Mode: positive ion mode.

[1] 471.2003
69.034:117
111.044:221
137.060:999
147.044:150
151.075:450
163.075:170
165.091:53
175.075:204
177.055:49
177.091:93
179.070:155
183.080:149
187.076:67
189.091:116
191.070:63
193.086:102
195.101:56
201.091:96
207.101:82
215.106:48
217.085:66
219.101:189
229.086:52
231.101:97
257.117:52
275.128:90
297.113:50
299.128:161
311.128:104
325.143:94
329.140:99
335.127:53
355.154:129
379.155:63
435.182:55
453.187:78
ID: Composition C26H31O8+; not identified further. (p = 0.97). Elutes at 4.6 min.
Peaks:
- m/z 435.182 C26H27O6+ (2 H2O lost)
- m/z 379.155 C23H23O5+ (C3H8O3 lost)
- m/z 355.154 C21H23O5+ (C5H8O3 lost)
- m/z 335.127 C21H19O4+ (C5H12O4 lost)
- m/z 329.140 C19H21O5+ (C7H10O3 lost)
- m/z 325.143 C20H21O4+ (C6H10O4 lost)
- m/z 311.128 C19H19O4+ (C7H12O4 lost)
- m/z 299.128 C18H19O4+ (C8H12O4 lost)
- m/z 297.113 C18H17O4+ (C8H14O4 lost)
- m/z 275.128 C16H19O4+ (C10H12O4 lost)
- m/z 257.117 C16H17O3+
- m/z 231.101 C14H15O3+
- m/z 229.086 C14H13O3+
- m/z 219.101 C13H15O3+
- m/z 217.085 C13H13O3+
- m/z 215.106 C14H15O2+
- m/z 207.101 C12H15O3+
- m/z 201.091 C13H13O2+
- m/z 195.101 C11H15O3+
- m/z 193.086 C11H13O3+
- m/z 191.070 C11H11O3+
- m/z 189.091 C12H13O2+
- m/z 187.076 C12H11O2+
- m/z 183.080 C13H11O+
- m/z 179.070 C10H11O3+
- m/z 177.091 C11H13O2+
- m/z 177.055 C10H9O3+
- m/z 175.075 C11H11O2+
- m/z 165.091 C10H13O2+
- m/z 163.075 C10H11O2+
- m/z 151.075 C9H11O2+
- m/z 147.044 C9H7O2+
- m/z 137.060 C8H9O2+
- m/z 111.044 C6H7O2+
- m/z 69.034 C4H5O+

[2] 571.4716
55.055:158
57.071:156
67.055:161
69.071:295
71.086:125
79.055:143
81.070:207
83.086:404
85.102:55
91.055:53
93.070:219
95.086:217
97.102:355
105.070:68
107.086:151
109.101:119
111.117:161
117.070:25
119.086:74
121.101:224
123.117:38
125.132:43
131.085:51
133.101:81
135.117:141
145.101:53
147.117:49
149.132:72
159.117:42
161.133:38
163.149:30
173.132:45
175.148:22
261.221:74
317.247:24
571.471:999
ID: Composition C35H64NaO4+; not identified further. This ion alone may not settle the call. (p = 0.95). Elutes at 7.3 min.
Peaks:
- m/z 571.471 C35H64NaO4+ precursor
- m/z 317.247 C21H33O2+
- m/z 261.221 C18H29O+
- m/z 175.148 C13H19+
- m/z 173.132 C13H17+
- m/z 163.149 C12H19+
- m/z 161.133 C12H17+
- m/z 159.117 C12H15+
- m/z 149.132 C11H17+
- m/z 147.117 C11H15+
- m/z 145.101 C11H13+
- m/z 135.117 C10H15+
- m/z 133.101 C10H13+
- m/z 131.085 C10H11+
- m/z 125.132 C9H17+
- m/z 123.117 C9H15+
- m/z 121.101 C9H13+
- m/z 119.086 C9H11+
- m/z 117.070 C9H9+
- m/z 111.117 C8H15+
- m/z 109.101 C8H13+
- m/z 107.086 C8H11+
- m/z 105.070 C8H9+
- m/z 97.102 C7H13+
- m/z 95.086 C7H11+
- m/z 93.070 C7H9+
- m/z 91.055 C7H7+
- m/z 85.102 C6H13+
- m/z 83.086 C6H11+
- m/z 81.070 C6H9+
- m/z 79.055 C6H7+
- m/z 71.086 C5H11+
- m/z 69.071 C5H9+
- m/z 67.055 C5H7+
- m/z 57.071 C4H9+
- m/z 55.055 C4H7+

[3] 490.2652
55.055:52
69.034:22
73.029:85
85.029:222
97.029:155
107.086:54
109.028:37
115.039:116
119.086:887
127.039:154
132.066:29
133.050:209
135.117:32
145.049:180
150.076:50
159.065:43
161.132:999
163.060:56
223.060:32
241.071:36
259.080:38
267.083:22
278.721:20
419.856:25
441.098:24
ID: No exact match. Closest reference: [(1S,5R)-6,6-Dimethylbicyclo[3.1.1]hept-2-en-2-yl]methyl 6-O-alpha-L-arabinopyranosyl-beta-D-glucopyranoside, CC1(C)C2CC=C(COC3OC(COC4OCC(O)C(O)C4O)C(O)C(O)C3O)C1C2 ([M+NH4]+ 464.2490), shifted by +26.0157 (+C2H2). Likely C23H36O10, observed as [M+NH4]+. The formula is firmer than the structure. Elutes at 5.4 min.
Peaks:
- m/z 259.080 C11H15O7+
- m/z 241.071 C11H13O6+
- m/z 223.060 C11H11O5+
- m/z 163.060 C6H11O5+
- m/z 161.132 C12H17+
- m/z 159.065 C7H11O4+
- m/z 150.076 C5H12NO4+
- m/z 145.049 C6H9O4+
- m/z 135.117 C10H15+
- m/z 133.050 C5H9O4+
- m/z 127.039 C6H7O3+
- m/z 119.086 C9H11+
- m/z 115.039 C5H7O3+
- m/z 109.028 C6H5O2+
- m/z 107.086 C8H11+
- m/z 97.029 C5H5O2+
- m/z 85.029 C4H5O2+
- m/z 73.029 C3H5O2+
- m/z 69.034 C4H5O+
- m/z 55.055 C4H7+

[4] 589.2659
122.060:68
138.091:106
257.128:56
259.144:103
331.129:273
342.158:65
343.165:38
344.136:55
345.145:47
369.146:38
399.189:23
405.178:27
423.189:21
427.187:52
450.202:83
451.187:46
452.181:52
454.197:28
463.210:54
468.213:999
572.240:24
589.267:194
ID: Ion C32H37N4O7+, likely [M+H]+ of C32H36N4O7; structure open. (p = 0.97). Elutes at 4.8 min.
Peaks:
- m/z 589.267 C32H37N4O7+ precursor
- m/z 468.213 C25H30N3O6+ (C7H7NO lost)
- m/z 452.181 C24H26N3O6+ (C8H11NO lost)
- m/z 451.187 C25H27N2O6+ (C7H10N2O lost)
- m/z 450.202 C25H28N3O5+ (C7H9NO2 lost)
- m/z 427.187 C23H27N2O6+ (C9H10N2O lost)
- m/z 345.145 C18H21N2O5+
- m/z 331.129 C17H19N2O5+
- m/z 259.144 C15H19N2O2+
- m/z 257.128 C15H17N2O2+
- m/z 138.091 C8H12NO+
- m/z 122.060 C7H8NO+

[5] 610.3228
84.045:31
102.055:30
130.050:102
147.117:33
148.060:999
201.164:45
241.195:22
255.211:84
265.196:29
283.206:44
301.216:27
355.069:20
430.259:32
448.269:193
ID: Composition C31H48NO11+; not identified further. (p = 0.94). Elutes at 5.9 min.
Peaks:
- m/z 448.269 C25H38NO6+ (C6H10O5 lost)
- m/z 283.206 C20H27O+
- m/z 255.211 C19H27+
- m/z 201.164 C15H21+
- m/z 148.060 C5H10NO4+
- m/z 130.050 C5H8NO3+

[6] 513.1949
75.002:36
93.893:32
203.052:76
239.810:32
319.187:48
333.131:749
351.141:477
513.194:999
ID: Ion C22H34NaO12+, likely [M+Na]+ of C22H34O12; structure open. (p = 0.98). Elutes at 5.5 min.
Ranked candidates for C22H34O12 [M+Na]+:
- 13% C=C(C)C1CC=C(C(=O)OCC2OC(OC3(CO)OC(CO)C(O)C3O)C(O)C(O)C2O)CC1 (in silico)
- 3% CC(C)(OC1OC(CO)C(O)C(O)C1O)c1ccc(COC2OC(CO)C(O)C(O)C2O)cc1 (in silico)
- 84% something else
Peaks:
- m/z 513.194 C22H34NaO12+ precursor
- m/z 351.141 C16H24NaO7+ (C6H10O5 lost)
- m/z 333.131 C16H22NaO6+ (C6H12O6 lost)
- m/z 319.187 C17H28NaO4+ (C5H6O8 lost)
- m/z 203.052 C6H12NaO6+

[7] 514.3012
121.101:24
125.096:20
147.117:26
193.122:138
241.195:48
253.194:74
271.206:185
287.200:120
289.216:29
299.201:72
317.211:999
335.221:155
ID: Ion C26H44NO9+, likely [M+NH4]+ of C26H40O9; structure open. (p = 0.98). Elutes at 5.3 min.
Peaks:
- m/z 335.221 C20H31O4+ (C6H13NO5 lost)
- m/z 317.211 C20H29O3+ (C6H15NO6 lost)
- m/z 287.200 C19H27O2+
- m/z 271.206 C19H27O+
- m/z 253.194 C19H25+
- m/z 241.195 C18H25+
- m/z 193.122 C12H17O2+

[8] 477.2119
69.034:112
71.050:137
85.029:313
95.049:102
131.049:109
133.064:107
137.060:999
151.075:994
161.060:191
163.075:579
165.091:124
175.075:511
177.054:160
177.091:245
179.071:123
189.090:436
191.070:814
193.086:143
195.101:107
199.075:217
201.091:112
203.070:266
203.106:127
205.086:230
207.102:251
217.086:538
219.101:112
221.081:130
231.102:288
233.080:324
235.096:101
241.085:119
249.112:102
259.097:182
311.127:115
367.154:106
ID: Composition C25H33O9+; not identified further. (p = 0.98). Elutes at 4.6 min.
Peaks:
- m/z 367.154 C22H23O5+ (C3H10O4 lost)
- m/z 311.127 C19H19O4+ (C6H14O5 lost)
- m/z 259.097 C15H15O4+
- m/z 249.112 C14H17O4+
- m/z 241.085 C15H13O3+
- m/z 235.096 C13H15O4+
- m/z 233.080 C13H13O4+
- m/z 231.102 C14H15O3+
- m/z 221.081 C12H13O4+
- m/z 219.101 C13H15O3+
- m/z 217.086 C13H13O3+
- m/z 207.102 C12H15O3+
- m/z 205.086 C12H13O3+
- m/z 203.106 C13H15O2+
- m/z 203.070 C12H11O3+
- m/z 201.091 C13H13O2+
- m/z 199.075 C13H11O2+
- m/z 195.101 C11H15O3+
- m/z 193.086 C11H13O3+
- m/z 191.070 C11H11O3+
- m/z 189.090 C12H13O2+
- m/z 179.071 C10H11O3+
- m/z 177.091 C11H13O2+
- m/z 177.054 C10H9O3+
- m/z 175.075 C11H11O2+
- m/z 165.091 C10H13O2+
- m/z 163.075 C10H11O2+
- m/z 161.060 C10H9O2+
- m/z 151.075 C9H11O2+
- m/z 137.060 C8H9O2+
- m/z 133.064 C9H9O+
- m/z 131.049 C9H7O+
- m/z 95.049 C6H7O+
- m/z 85.029 C4H5O2+
- m/z 71.050 C4H7O+
- m/z 69.034 C4H5O+

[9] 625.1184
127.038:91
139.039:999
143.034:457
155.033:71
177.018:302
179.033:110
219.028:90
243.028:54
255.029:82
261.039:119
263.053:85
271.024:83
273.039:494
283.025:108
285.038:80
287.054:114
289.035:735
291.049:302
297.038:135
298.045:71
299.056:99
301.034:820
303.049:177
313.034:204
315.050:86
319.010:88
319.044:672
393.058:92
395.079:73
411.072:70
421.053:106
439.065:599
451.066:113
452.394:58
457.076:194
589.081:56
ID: Ion C30H25O15+, likely [M+H]+ of C30H24O15; structure open. Likely class: Flavonoids. (p = 0.96). Elutes at 1.9 min.
Peaks:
- m/z 457.076 C22H17O11+ (C8H8O4 lost)
- m/z 451.066 C23H15O10+ (C7H10O5 lost)
- m/z 439.065 C22H15O10+ (C8H10O5 lost)
- m/z 411.072 C21H15O9+
- m/z 319.044 C15H11O8+
- m/z 315.050 C16H11O7+
- m/z 313.034 C16H9O7+
- m/z 303.049 C15H11O7+
- m/z 301.034 C15H9O7+
- m/z 299.056 C16H11O6+
- m/z 297.038 C16H9O6+
- m/z 291.049 C14H11O7+
- m/z 289.035 C14H9O7+
- m/z 287.054 C15H11O6+
- m/z 285.038 C15H9O6+
- m/z 273.039 C14H9O6+
- m/z 261.039 C13H9O6+
- m/z 179.033 C9H7O4+
- m/z 177.018 C9H5O4+
- m/z 155.033 C7H7O4+
- m/z 143.034 C6H7O4+
- m/z 139.039 C7H7O3+
- m/z 127.038 C6H7O3+

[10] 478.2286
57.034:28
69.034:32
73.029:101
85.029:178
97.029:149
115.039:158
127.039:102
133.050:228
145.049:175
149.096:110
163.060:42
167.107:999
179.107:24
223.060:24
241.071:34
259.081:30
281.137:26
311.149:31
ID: Level 3: related to the [M+NH4]+ ion of jasminoside R, CC1=C(C(=O)OC2OC(COC3OC(CO)C(O)C(O)C3O)C(O)C(O)C2O)C(C)(C)CC=C1, with -CH2O (-30.0106 Da). Likely C21H32O11, observed as [M+NH4]+. The scaffold is a hypothesis. Elutes at 5.1 min.
Peaks:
- m/z 311.149 C16H23O6+ (C5H13NO5 lost)
- m/z 281.137 C15H21O5+ (C6H15NO6 lost)
- m/z 259.081 C11H15O7+
- m/z 241.071 C11H13O6+
- m/z 223.060 C11H11O5+
- m/z 167.107 C10H15O2+
- m/z 163.060 C6H11O5+
- m/z 149.096 C10H13O+
- m/z 145.049 C6H9O4+
- m/z 133.050 C5H9O4+
- m/z 127.039 C6H7O3+
- m/z 115.039 C5H7O3+
- m/z 97.029 C5H5O2+
- m/z 85.029 C4H5O2+
- m/z 73.029 C3H5O2+
- m/z 69.034 C4H5O+
- m/z 57.034 C3H5O+

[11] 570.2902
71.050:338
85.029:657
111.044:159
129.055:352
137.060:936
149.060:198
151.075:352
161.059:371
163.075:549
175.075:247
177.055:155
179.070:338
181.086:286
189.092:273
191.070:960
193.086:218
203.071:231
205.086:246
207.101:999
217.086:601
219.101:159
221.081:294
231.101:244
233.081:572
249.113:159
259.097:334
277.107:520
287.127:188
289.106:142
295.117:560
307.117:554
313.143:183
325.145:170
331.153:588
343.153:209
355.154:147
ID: Ion C28H44NO11+, likely [M+NH4]+ of C28H40O11; structure open. (p = 0.90). Elutes at 4.6 min.
Peaks:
- m/z 331.153 C19H23O5+
- m/z 313.143 C19H21O4+
- m/z 307.117 C16H19O6+
- m/z 295.117 C15H19O6+
- m/z 289.106 C16H17O5+
- m/z 287.127 C17H19O4+
- m/z 277.107 C15H17O5+
- m/z 259.097 C15H15O4+
- m/z 249.113 C14H17O4+
- m/z 233.081 C13H13O4+
- m/z 231.101 C14H15O3+
- m/z 221.081 C12H13O4+
- m/z 219.101 C13H15O3+
- m/z 217.086 C13H13O3+
- m/z 207.101 C12H15O3+
- m/z 205.086 C12H13O3+
- m/z 203.071 C12H11O3+
- m/z 193.086 C11H13O3+
- m/z 191.070 C11H11O3+
- m/z 189.092 C12H13O2+
- m/z 181.086 C10H13O3+
- m/z 179.070 C10H11O3+
- m/z 177.055 C10H9O3+
- m/z 175.075 C11H11O2+
- m/z 163.075 C10H11O2+
- m/z 161.059 C10H9O2+
- m/z 151.075 C9H11O2+
- m/z 149.060 C9H9O2+
- m/z 137.060 C8H9O2+
- m/z 129.055 C6H9O3+
- m/z 111.044 C6H7O2+
- m/z 85.029 C4H5O2+
- m/z 71.050 C4H7O+

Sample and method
Species: Pinus strobus
Mass spectrometer: Orbitrap Fusion
Study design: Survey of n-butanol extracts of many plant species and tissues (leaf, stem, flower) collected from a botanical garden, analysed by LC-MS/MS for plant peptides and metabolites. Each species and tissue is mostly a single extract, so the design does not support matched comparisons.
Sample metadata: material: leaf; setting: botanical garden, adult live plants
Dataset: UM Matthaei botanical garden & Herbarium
